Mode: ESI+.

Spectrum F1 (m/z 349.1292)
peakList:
  43.017: 314  # C2H3O+
  55.054: 153  # C4H7+
  59.012: 207  # C2H3O2+
  67.053: 255  # C5H7+
  77.039: 182  # C6H5+
  79.054: 409  # C6H7+
  81.033: 186  # C5H5O+
  83.049: 999  # C5H7O+
  91.054: 226  # C7H7+
  107.049: 389  # C7H7O+
  115.052: 205
  124.051: 215  # C7H8O2+•
  127.053: 159  # C10H7+
  128.061: 214  # C10H8+•
  129.071: 229
  131.049: 196  # C9H7O+
  131.085: 165  # C10H11+
  139.039: 206  # C7H7O3+
  141.070: 224  # C11H9+
  145.063: 237
  147.080: 174  # C10H11O+
  153.069: 163  # C12H9+
  155.085: 163  # C12H11+
  157.065: 160  # C11H9O+
  165.054: 224  # C9H9O3+
  175.074: 149  # C11H11O2+
  191.069: 148  # C11H11O3+
  201.089: 167
Annotation?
Ion formula probably C18H21O7+. (p = 0.84). Eluted at 290 s.

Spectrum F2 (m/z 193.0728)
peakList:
  67.016: 58
  69.045: 430  # C3H5N2+
  81.045: 643  # C4H5N2+
  82.052: 116
  83.061: 46  # C4H7N2+
  85.039: 490  # C3H5N2O+
  93.045: 122  # C5H5N2+
  94.028: 154  # C5H4NO+
  95.060: 294  # C5H7N2+
  97.039: 301  # C4H5N2O+
  105.044: 83  # C6H5N2+
  108.055: 999  # C5H6N3+
  110.071: 377  # C5H8N3+
  120.055: 442  # C6H6N3+
  121.039: 47  # C6H5N2O+
  121.067: 58
  122.070: 118
  125.034: 327  # C5H5N2O2+
  136.049: 69  # C6H6N3O+
  137.023: 49
  137.081: 221  # C6H9N4+
  138.066: 56  # C6H8N3O+
  148.050: 54  # C7H6N3O+
  149.035: 181  # C7H5N2O2+
  165.076: 245  # C7H9N4O+
  175.039: 300
  176.044: 43
  193.072: 621  # precursor
Best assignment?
The ion is C8H9N4O2+. May be an in-source fragment. (p = 1.00). Eluted at 285 s.

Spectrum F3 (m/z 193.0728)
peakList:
  41.038: 64  # C3H5+
  42.034: 51  # C2H4N+
  51.022: 33
  54.033: 176  # C3H4N+
  56.048: 124
  57.021: 109
  65.038: 59  # C5H5+
  66.032: 65
  68.050: 49  # C4H6N+
  68.997: 54  # C3HO2+
  69.044: 317  # C3H5N2+
  78.034: 76  # C5H4N+
  81.045: 999  # C4H5N2+
  82.053: 165
  83.060: 293  # C4H7N2+
  85.039: 54  # C3H5N2O+
  91.027: 31
  93.044: 339  # C5H5N2+
  94.028: 118  # C5H4NO+
  95.060: 82  # C5H7N2+
  103.056: 34
  108.055: 126  # C5H6N3+
  111.054: 62  # C5H7N2O+
  119.048: 58
  130.066: 33
  136.049: 46  # C6H6N3O+
  167.059: 42
What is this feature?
The ion is C8H9N4O2+. May be an in-source fragment. (p = 1.00). Eluted at 288 s.

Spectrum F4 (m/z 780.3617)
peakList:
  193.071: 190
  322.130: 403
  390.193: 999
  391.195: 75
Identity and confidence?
No confident match or formula. Eluted at 284 s.

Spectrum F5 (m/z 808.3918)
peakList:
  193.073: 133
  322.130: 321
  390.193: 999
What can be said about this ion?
Unassigned. Eluted at 287 s.

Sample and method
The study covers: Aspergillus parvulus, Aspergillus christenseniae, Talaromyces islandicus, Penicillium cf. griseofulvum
Acquired on: 6545 Q-TOF LC/MS
Study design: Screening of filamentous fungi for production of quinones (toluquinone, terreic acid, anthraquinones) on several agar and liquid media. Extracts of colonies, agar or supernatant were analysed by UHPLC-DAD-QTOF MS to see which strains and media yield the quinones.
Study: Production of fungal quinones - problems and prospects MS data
